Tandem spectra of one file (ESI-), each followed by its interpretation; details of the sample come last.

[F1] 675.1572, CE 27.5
59.014: 5 C2H3O2-,
183.045: 5 C12H7O2-,
227.035: 3,
255.030: 49,
283.025: 100,
284.029: 5,
285.041: 7 C15H9O6-,
458.086: 49 C22H18O11-•,
459.091: 5,
675.157: 29 precursor
Annotation: C31H31O17-; most likely C31H32O17 as [M-H]-. No structure assigned. Likely class: Flavonoids.

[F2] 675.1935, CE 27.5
85.030: 12 C4H5O2-,
87.009: 5 C3H3O3-,
93.035: 13 C6H5O-,
111.045: 3,
127.040: 4,
173.046: 5 C7H9O5-,
191.056: 100 C7H11O6-,
675.193: 40 precursor
Annotation: C32H35O16-; most likely C32H36O16 as [M-H]-. No structure assigned.
Structure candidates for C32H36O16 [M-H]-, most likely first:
- O=C(OC1CC(O)(C(=O)O)CC(O)C1O)C1C(c2ccc(O)cc2)C(C(=O)OC2CC(O)(C(=O)O)CC(O)C2O)C1c1ccc(O)cc1 (in silico) 0.15
- other 0.85

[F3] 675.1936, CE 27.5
85.030: 6 C4H5O2-,
93.035: 4,
191.056: 100 C7H11O6-,
337.093: 23 C16H17O8-
Annotation: Composition C32H35O16-; not identified further.

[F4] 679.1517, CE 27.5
59.014: 42 C2H3O2-,
69.968: 5,
71.014: 5 C3H3O2-,
85.029: 8 C4H5O2-,
87.009: 18 C3H3O3-,
89.025: 5 C3H5O3-,
103.004: 14 C3H3O4-,
130.999: 12 C4H3O5-,
134.038: 39 C8H6O2-•,
149.009: 8 C4H5O6-,
149.061: 11 C9H9O2-,
160.040: 5,
161.082: 5 C7H13O4-,
178.027: 13 C9H6O4-•,
191.056: 93 C7H11O6-,
193.051: 100 C10H9O4-,
325.057: 19 C14H13O9-,
353.087: 15 C16H17O9-
Annotation: Composition C30H31O18-; not identified further.

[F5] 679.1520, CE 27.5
59.014: 12 C2H3O2-,
61.988: 6,
71.014: 6 C3H3O2-,
85.029: 4,
89.025: 5 C3H5O3-,
101.024: 3,
151.004: 5,
199.040: 5 C12H7O3-,
227.035: 4 C13H7O4-,
243.029: 5 C13H7O5-,
271.025: 60,
299.020: 100,
300.026: 9,
301.036: 21 C15H9O7-,
474.081: 29 C22H18O12-•,
475.088: 25 C22H19O12-,
499.218: 7,
679.152: 65 precursor
Annotation: C30H31O18-; most likely C30H32O18 as [M-H]-. No structure assigned. Likely class: Flavonoids.

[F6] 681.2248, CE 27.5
59.014: 24 C2H3O2-,
69.085: 12,
71.014: 17 C3H3O2-,
89.024: 16 C3H5O3-,
101.025: 10 C4H5O3-,
136.017: 12 C7H4O3-•,
149.024: 16 C8H5O3-,
151.040: 21 C8H7O3-,
164.048: 21 C9H8O3-•,
175.004: 15,
175.040: 10 C10H7O3-,
190.027: 48 C10H6O4-•,
205.051: 51 C11H9O4-,
223.062: 28 C11H11O5-,
265.071: 21 C13H13O6-,
357.134: 19 C20H21O6-,
459.151: 14 C20H27O12-,
519.172: 100 C22H31O14- (C6H10O5 lost)
Annotation: C28H41O19-; most likely C28H42O19 as [M-H]-. No structure assigned.

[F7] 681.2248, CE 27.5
59.014: 24 C2H3O2-,
69.085: 12,
71.014: 17 C3H3O2-,
89.024: 16 C3H5O3-,
101.025: 10 C4H5O3-,
136.017: 12 C7H4O3-•,
149.024: 16 C8H5O3-,
151.040: 21 C8H7O3-,
164.048: 21 C9H8O3-•,
175.004: 15,
175.040: 10 C10H7O3-,
190.027: 48 C10H6O4-•,
205.051: 51 C11H9O4-,
223.062: 28 C11H11O5-,
265.071: 21 C13H13O6-,
357.134: 19 C20H21O6-,
459.151: 14 C20H27O12-,
519.172: 100 C22H31O14- (C6H10O5 lost)
Annotation: C28H41O19-; most likely C28H42O19 as [M-H]-. No structure assigned.

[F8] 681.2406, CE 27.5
71.014: 4,
136.017: 47 C7H4O3-•,
151.040: 83 C8H7O3-,
161.046: 3,
342.111: 5,
357.135: 100 C20H21O6-,
358.138: 4
Annotation: C32H41O16-; most likely C32H42O16 as [M-H]-. No structure assigned. Likely class: Lignan glycosides.
Structure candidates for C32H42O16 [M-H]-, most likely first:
- Pinoresinol diglucoside, COc1cc(C2OCC3C(c4ccc(OC5OC(CO)C(O)C(O)C5O)c(OC)c4)OCC23)ccc1OC1OC(CO)C(O)C(O)C1O 0.20
- COc1cc(C2OCC3C(c4ccc(OC5OC(CO)C(O)C(O)C5OC5OC(CO)C(O)C(O)C5O)c(OC)c4)OCC23)ccc1O 0.11
- other 0.69

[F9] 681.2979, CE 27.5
59.014: 100 C2H3O2-,
71.014: 60 C3H3O2-,
73.030: 7 C3H5O2-,
83.014: 4 C4H3O2-,
85.030: 12 C4H5O2-,
89.025: 56 C3H5O3-,
101.025: 33 C4H5O3-,
113.025: 17 C5H5O3-,
119.035: 18 C4H7O4-,
131.035: 10 C5H7O4-,
143.035: 5 C6H7O4-,
149.046: 10 C5H9O5-,
161.046: 4 C6H9O5-,
179.057: 7 C6H11O6-,
357.134: 5 C20H21O6-,
501.232: 8,
549.256: 17 C25H41O13- (C5H8O4 lost),
681.298: 82 precursor
Annotation: Composition C30H49O17-; not identified further.

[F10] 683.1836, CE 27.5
59.014: 13 C2H3O2-,
61.988: 3,
71.014: 9 C3H3O2-,
85.029: 5 C4H5O2-,
89.025: 5 C3H5O3-,
101.025: 6 C4H5O3-,
108.022: 56 C6H4O2-•,
109.030: 9 C6H5O2-,
113.025: 4 C5H5O3-,
121.030: 15 C7H5O2-,
152.012: 100 C7H4O4-•,
153.020: 14 C7H5O4-,
561.147: 16 C23H29O16- (C7H6O2 lost),
608.222: 3,
683.184: 69 precursor
Annotation: C30H35O18-; most likely C30H36O18 as [M-H]-. No structure assigned.

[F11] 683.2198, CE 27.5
59.014: 16 C2H3O2-,
71.014: 9 C3H3O2-,
89.024: 7 C3H5O3-,
101.025: 7 C4H5O3-,
125.061: 5 C7H9O2-,
135.045: 12 C8H7O2-,
143.071: 12 C7H11O3-,
149.025: 7 C8H5O3-,
164.048: 6,
175.004: 14,
176.012: 18,
190.027: 43 C10H6O4-•,
191.035: 28 C10H7O4-,
205.051: 56 C11H9O4-,
223.061: 6 C11H11O5-,
315.109: 5 C14H19O8-,
521.165: 100 C25H29O12- (C6H10O5 lost),
522.168: 6
Annotation: C31H39O17-; most likely C31H40O17 as [M-H]-. No structure assigned.

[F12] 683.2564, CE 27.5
57.035: 13 C3H5O-,
59.014: 100 C2H3O2-,
71.014: 64 C3H3O2-,
73.030: 12 C3H5O2-,
85.030: 15 C4H5O2-,
87.009: 10 C3H3O3-,
89.025: 76 C3H5O3-,
101.025: 51 C4H5O3-,
113.025: 33 C5H5O3-,
119.035: 30 C4H7O4-,
131.035: 13 C5H7O4-,
143.035: 9 C6H7O4-,
152.012: 7,
161.046: 26 C6H9O5-,
179.056: 76 C6H11O6-,
221.067: 46 C8H13O7-,
263.078: 27 C10H15O8-,
311.093: 10 C18H15O5-
Annotation: C32H43O16-; most likely C32H44O16 as [M-H]-. No structure assigned.
Structure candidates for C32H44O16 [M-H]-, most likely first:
- COc1cc(CC2COC(c3ccc(O)c(OC)c3)C2COC2OC(CO)C(O)C(O)C2OC2OC(CO)C(O)C(O)C2O)ccc1O 0.13
- COc1cc(CC2COC(c3ccc(O)c(OC)c3)C2COC2OC(COC3OC(CO)C(O)C(O)C3O)C(O)C(O)C2O)ccc1O (in silico) 0.09
- other 0.78

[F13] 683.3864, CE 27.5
57.034: 3 C3H5O-,
59.014: 33 C2H3O2-,
71.014: 26 C3H3O2-,
73.030: 6 C3H5O2-,
83.014: 5 C4H3O2-,
85.030: 11 C4H5O2-,
89.024: 11 C3H5O3-,
95.014: 3 C5H3O2-,
101.025: 19 C4H5O3-,
111.009: 18 C5H3O3-,
113.025: 8 C5H5O3-,
119.035: 3 C4H7O4-,
121.030: 30 C7H5O2-,
122.033: 6,
150.092: 3,
359.280: 8 C20H39O5-,
521.334: 13 C26H49O10- (C6H10O5 lost),
683.386: 100 precursor
Annotation: C32H59O15-; most likely C32H60O15 as [M-H]-. No structure assigned.

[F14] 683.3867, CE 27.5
55.019: 3 C3H3O-,
57.035: 3 C3H5O-,
59.014: 30 C2H3O2-,
71.014: 20 C3H3O2-,
73.030: 7 C3H5O2-,
83.014: 4 C4H3O2-,
85.030: 11 C4H5O2-,
87.009: 3 C3H3O3-,
89.025: 9 C3H5O3-,
95.014: 2 C5H3O2-,
99.009: 2 C4H3O3-,
101.025: 17 C4H5O3-,
111.009: 5 C5H3O3-,
113.025: 8 C5H5O3-,
119.035: 3 C4H7O4-,
359.281: 7 C20H39O5-,
521.333: 11 C26H49O10- (C6H10O5 lost),
683.386: 100 precursor
Annotation: C32H59O15-; most likely C32H60O15 as [M-H]-. No structure assigned.

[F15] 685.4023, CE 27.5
57.035: 3 C3H5O-,
59.014: 43 C2H3O2-,
71.014: 26 C3H3O2-,
73.030: 8 C3H5O2-,
83.014: 5 C4H3O2-,
85.030: 13 C4H5O2-,
89.025: 12 C3H5O3-,
95.014: 3 C5H3O2-,
99.009: 2 C4H3O3-,
101.025: 21 C4H5O3-,
111.009: 5 C5H3O3-,
113.025: 10 C5H5O3-,
119.035: 4 C4H7O4-,
161.046: 2 C6H9O5-,
361.296: 8 C20H41O5-,
523.349: 10 C26H51O10- (C6H10O5 lost),
625.324: 3,
685.401: 100 precursor
Annotation: C32H61O15-; most likely C32H62O15 as [M-H]-. No structure assigned.

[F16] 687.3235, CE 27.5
59.014: 10 C2H3O2-,
69.035: 4 C4H5O-,
71.014: 6 C3H3O2-,
83.050: 5 C5H7O-,
89.025: 4 C3H5O3-,
101.024: 4 C4H5O3-,
121.030: 3 C7H5O2-,
161.097: 4 C11H13O-,
163.113: 3 C11H15O-,
179.108: 7 C11H15O2-,
197.118: 48 C11H17O3-,
207.103: 3 C12H15O3-,
209.118: 56 C12H17O3-,
225.113: 4 C12H17O4-,
227.129: 4 C12H19O4-,
241.108: 3 C12H17O5-,
253.094: 3 C9H17O8-,
687.323: 100 precursor
Annotation: C33H51O15-; most likely C33H52O15 as [M-H]-. No structure assigned.

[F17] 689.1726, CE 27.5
59.014: 6 C2H3O2-,
71.014: 3,
171.103: 3,
183.045: 6 C12H7O2-,
209.119: 7 C12H17O3-,
211.040: 4,
227.035: 4 C13H7O4-,
255.030: 53,
283.025: 100,
284.030: 4,
285.041: 7 C15H9O6-,
513.104: 4 C25H21O12- (C7H12O5 lost),
514.112: 52 C25H22O12-•,
515.119: 11 C25H23O12- (C7H10O5 lost),
689.172: 25 precursor
Annotation: C32H33O17-; most likely C32H34O17 as [M-H]-. No structure assigned. Likely class: Flavonoids.

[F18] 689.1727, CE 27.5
59.014: 6 C2H3O2-,
183.045: 5 C12H7O2-,
211.040: 4,
227.035: 4,
255.030: 52,
283.025: 100,
284.030: 5,
285.041: 8 C15H9O6-,
513.104: 4,
514.112: 52 C25H22O12-•,
515.119: 11 C25H23O12- (C7H10O5 lost),
689.172: 23 precursor
Annotation: C32H33O17-; most likely C32H34O17 as [M-H]-. No structure assigned. Likely class: Flavonoids.

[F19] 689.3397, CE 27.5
59.014: 29 C2H3O2-,
71.014: 22 C3H3O2-,
87.009: 4 C3H3O3-,
89.025: 17 C3H5O3-,
101.025: 16 C4H5O3-,
113.025: 7 C5H5O3-,
119.035: 5 C4H7O4-,
125.025: 5 C6H5O3-,
165.129: 20 C11H17O-,
171.103: 5 C9H15O3-,
209.119: 12 C12H17O3-,
235.082: 7 C9H15O7-,
247.207: 11 C17H27O-,
273.186: 6 C18H25O2-,
291.197: 100 C18H27O3-,
292.200: 6,
397.135: 37 C15H25O12-,
415.146: 25 C15H27O13-
Annotation: Composition C33H53O15-; not identified further. Likely class: Fatty Acyls.

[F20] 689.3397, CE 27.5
59.014: 10 C2H3O2-,
61.988: 12,
71.014: 7 C3H3O2-,
78.959: 6,
97.030: 5 C5H5O2-,
99.009: 12 C4H3O3-,
163.113: 10 C11H15O-,
181.124: 13 C11H17O2-,
199.134: 19 C11H19O3-,
207.103: 29 C12H15O3-,
209.118: 54 C12H17O3-,
225.113: 54 C12H17O4-,
227.129: 9 C12H19O4-,
243.124: 11 C12H19O5-,
273.171: 7 C14H25O5-,
461.204: 13 C21H33O11-,
671.329: 7 C33H51O14- (H2O lost),
689.339: 100 precursor
Annotation: Composition C33H53O15-; not identified further.

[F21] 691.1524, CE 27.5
59.014: 16 C2H3O2-,
61.988: 6,
71.014: 3,
151.004: 3,
199.040: 4 C12H7O3-,
201.114: 7 C10H17O4-,
209.119: 34 C12H17O3-,
227.035: 4 C13H7O4-,
227.130: 4 C12H19O4-,
243.030: 4,
253.093: 3,
271.025: 59,
299.020: 100,
300.025: 7,
301.036: 4,
516.092: 52 C24H20O13-•,
517.097: 8,
691.152: 44 precursor
Annotation: C31H31O18-; most likely C31H32O18 as [M-H]-. No structure assigned. Likely class: Flavonoids.

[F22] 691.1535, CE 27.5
59.014: 24 C2H3O2-,
151.004: 4,
199.040: 5 C12H7O3-,
227.035: 4 C13H7O4-,
243.030: 4,
271.025: 60,
299.020: 100,
300.024: 7,
301.035: 5 C15H9O7-,
516.091: 42 C24H20O13-•,
517.098: 8 C24H21O13- (C7H10O5 lost),
691.152: 41 precursor
Annotation: C31H31O18-; most likely C31H32O18 as [M-H]-. No structure assigned. Likely class: Flavonoids.

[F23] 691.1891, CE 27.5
71.014: 3,
85.030: 11 C4H5O2-,
87.009: 6 C3H3O3-,
93.035: 16 C6H5O-,
109.030: 4,
119.051: 4,
173.046: 9 C7H9O5-,
191.056: 100 C7H11O6-,
227.071: 8 C14H11O3-,
255.103: 6 C16H15O3-,
691.188: 40 precursor
Annotation: C32H35O17-; most likely C32H36O17 as [M-H]-. No structure assigned.

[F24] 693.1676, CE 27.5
183.045: 4 C12H7O2-,
227.035: 4 C13H7O4-,
255.030: 45,
283.025: 100,
284.030: 7,
285.041: 27 C15H9O6-,
446.085: 40 C21H18O11-•,
447.092: 5 C21H19O11-,
531.115: 18 C25H23O13- (C6H10O5 lost),
693.168: 22 precursor
Annotation: C31H33O18-; most likely C31H34O18 as [M-H]-. No structure assigned. Likely class: Flavonoids.
Structure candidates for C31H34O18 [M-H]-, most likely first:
- CC(=O)OCC1OC(Oc2c(-c3ccc(O)cc3)oc3cc(OC4OC(CO)C(O)C(O)C4O)cc(O)c3c2=O)C(OC(C)=O)C(O)C1O (in silico) 0.11
- CC(=O)OC1C(Oc2c(-c3ccc(O)cc3)oc3cc(OC4OC(CO)C(O)C(O)C4O)cc(O)c3c2=O)OC(CO)C(O)C1OC(C)=O (in silico) 0.03
- other 0.86

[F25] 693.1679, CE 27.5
183.045: 3,
227.035: 5 C13H7O4-,
255.030: 37,
283.025: 73,
284.031: 6,
285.040: 100 C15H9O6-,
286.044: 3,
327.051: 4,
446.085: 15 C21H18O11-•,
447.093: 20 C21H19O11-,
531.113: 10 C25H23O13- (C6H10O5 lost),
693.168: 26 precursor
Annotation: C31H33O18-; most likely C31H34O18 as [M-H]-. No structure assigned. Likely class: Flavonoids.
Structure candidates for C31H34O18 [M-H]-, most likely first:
- CC(=O)OCC1OC(Oc2c(-c3ccc(O)cc3)oc3cc(OC4OC(CO)C(O)C(O)C4O)cc(O)c3c2=O)C(OC(C)=O)C(O)C1O (in silico) 0.11
- CC(=O)OC1C(Oc2c(-c3ccc(O)cc3)oc3cc(OC4OC(CO)C(O)C(O)C4O)cc(O)c3c2=O)OC(CO)C(O)C1OC(C)=O (in silico) 0.03
- other 0.86

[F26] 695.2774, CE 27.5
59.014: 67 C2H3O2-,
71.014: 35 C3H3O2-,
73.029: 4 C3H5O2-,
85.030: 13 C4H5O2-,
89.024: 33 C3H5O3-,
95.014: 4 C5H3O2-,
101.024: 23 C4H5O3-,
113.025: 15 C5H5O3-,
119.035: 10 C4H7O4-,
121.051: 14 C4H9O4-,
161.046: 6 C6H9O5-,
161.134: 18 C12H17-,
187.113: 25 C13H15O-,
205.123: 18 C13H17O2-,
283.104: 28 C10H19O9-,
515.214: 100 C24H35O12- (C6H12O6 lost),
516.218: 5,
695.275: 50 precursor
Annotation: C30H47O18-; most likely C30H48O18 as [M-H]-. No structure assigned.

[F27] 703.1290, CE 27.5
59.014: 6,
191.056: 4,
243.030: 4 C13H7O5-,
271.025: 49,
299.020: 100,
300.025: 9,
301.036: 6 C15H9O7-,
462.081: 25,
505.095: 4,
667.153: 73 C29H31O18- (HCl lost),
668.155: 6
Annotation: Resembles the [M+Cl]- spectrum of Isorhamnetin 3-O-neohesperidoside (COc1cc(-c2oc3cc(O)cc(O)c3c(=O)c2OC2OC(CO)C(O)C(O)C2OC2OC(C)C(O)C(O)C2O)ccc1O, m/z 659.1384); the precursor differs by +CO2. Formula C29H32O18, [M+Cl]-. Treat the relationship as a lead only.

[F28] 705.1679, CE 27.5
59.014: 5 C2H3O2-,
183.045: 4,
227.035: 4 C13H7O4-,
255.030: 47,
283.025: 100,
284.030: 8,
285.041: 11 C15H9O6-,
416.075: 41 C20H16O10-•,
573.125: 9 C27H25O14- (C5H8O4 lost),
705.168: 28 precursor
Annotation: C32H33O18-; most likely C32H34O18 as [M-H]-. No structure assigned. Likely class: Flavonoids.

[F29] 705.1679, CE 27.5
183.045: 5 C12H7O2-,
211.040: 3,
227.035: 3,
255.030: 48,
283.025: 100,
284.029: 8,
446.086: 44 C21H18O11-•,
447.090: 4,
543.115: 5 C26H23O13- (C6H10O5 lost),
705.168: 26 precursor
Annotation: C32H33O18-; most likely C32H34O18 as [M-H]-. No structure assigned. Likely class: Flavonoids.

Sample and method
Study organism: Aconitum carmichaelii
Instrument: Q Exactive
Title: Reference metabolome of Aconitum carmichaelii, several tissues, redundant spectra removed
